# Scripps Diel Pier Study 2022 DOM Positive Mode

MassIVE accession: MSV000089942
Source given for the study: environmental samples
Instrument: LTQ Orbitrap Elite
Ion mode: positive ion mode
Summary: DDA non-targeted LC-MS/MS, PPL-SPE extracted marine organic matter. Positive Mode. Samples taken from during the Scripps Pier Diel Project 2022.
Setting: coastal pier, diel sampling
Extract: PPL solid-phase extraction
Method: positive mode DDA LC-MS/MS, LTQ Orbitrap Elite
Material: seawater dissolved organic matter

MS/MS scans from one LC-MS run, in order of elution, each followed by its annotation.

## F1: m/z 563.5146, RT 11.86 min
ms2 = [(59.0081, 1), (90.0014, 1), (109.1008, 2), (133.1012, 2), (145.1017, 2), (146.1872, 1), (173.1317, 1), (185.1337, 2), (208.1687, 14, "C13H22NO+"), (221.1547, 2), (226.1794, 100, "C13H24NO2+"), (234.7793, 1), (243.2060, 25, "C13H27N2O2+"), (304.7026, 1), (395.1396, 1), (451.2045, 3), (507.5981, 1), (526.5073, 1), (528.4758, 8, "C35H62NO2+ loss of H2O + NH3"), (545.5108, 4), (546.4861, 22, "C35H64NO3+ loss of NH3")]
Which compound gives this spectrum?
Level 4: C35H66N2O3 | [M+H]+.

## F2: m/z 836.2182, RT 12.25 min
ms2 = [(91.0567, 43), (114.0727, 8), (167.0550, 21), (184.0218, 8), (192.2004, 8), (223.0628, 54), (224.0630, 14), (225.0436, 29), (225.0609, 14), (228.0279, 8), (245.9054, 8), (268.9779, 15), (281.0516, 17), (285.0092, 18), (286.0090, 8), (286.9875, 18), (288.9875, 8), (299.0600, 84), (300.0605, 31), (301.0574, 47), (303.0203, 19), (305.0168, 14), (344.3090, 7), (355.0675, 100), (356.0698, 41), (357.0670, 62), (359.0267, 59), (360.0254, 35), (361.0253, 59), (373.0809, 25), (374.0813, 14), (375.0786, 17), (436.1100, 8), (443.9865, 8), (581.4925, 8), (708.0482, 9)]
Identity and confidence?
No confident match or formula.

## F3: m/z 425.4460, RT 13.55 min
ms2 = [(57.0695, 2), (100.0754, 1), (118.0855, 2), (130.1584, 100, "C8H20N+"), (156.1375, 13, "C9H18NO+"), (425.4447, 51, "C27H57N2O+ (precursor)")]
Identity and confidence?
C27H57N2O+; most likely C27H56N2O as [M+H]+. No structure assigned. Confidence 0.99.
Possible structures for C27H56N2O [M+H]+ (probability): 1,1-dibutyl-3-octadecylurea, CCCCCCCCCCCCCCCCCCNC(=O)N(CCCC)CCCC 48% | other 52%

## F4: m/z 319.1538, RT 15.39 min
ms2 = [(79.9781, 6), (155.8515, 6), (157.0998, 10, "C12H13+"), (161.0960, 8, "C11H13O+"), (161.9549, 6), (173.1300, 6), (191.1035, 10), (197.1521, 6), (201.1271, 6, "C14H17O+"), (208.1834, 6), (213.0895, 11, "C14H13O2+"), (213.1270, 6, "C15H17O+"), (215.1049, 11, "C14H15O2+"), (227.1065, 11, "C15H15O2+ loss of C3H8O3"), (227.1426, 10, "C16H19O+ loss of C2H4O4"), (229.1218, 10, "C15H17O2+ loss of C3H6O3"), (231.1002, 10, "C14H15O3+ loss of C4H8O2"), (231.1371, 7, "C15H19O2+ loss of C3H4O3"), (243.1033, 7), (245.1170, 17, "C15H17O3+ loss of C3H6O2"), (255.1004, 16, "C16H15O3+ loss of C2H8O2"), (255.1384, 7), (257.1530, 8, "C17H21O2+ loss of CH2O3"), (259.0955, 19, "C15H15O4+ loss of C3H8O"), (259.1315, 17, "C16H19O3+ loss of C2H4O2"), (261.0532, 6), (273.1108, 21, "C16H17O4+ loss of C2H6O"), (273.1471, 35, "C17H21O3+ loss of CH2O2"), (275.1653, 9), (283.1337, 7), (283.1707, 8), (291.1208, 6, "C16H19O5+ loss of C2H4"), (301.1089, 11), (301.1431, 33, "C18H21O4+ loss of H2O"), (301.1789, 11), (319.1543, 100, "C18H23O5+ (precursor)")]
What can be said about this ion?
C18H23O5+; most likely C18H22O5 as [M+H]+. No structure assigned. Confidence 0.76.
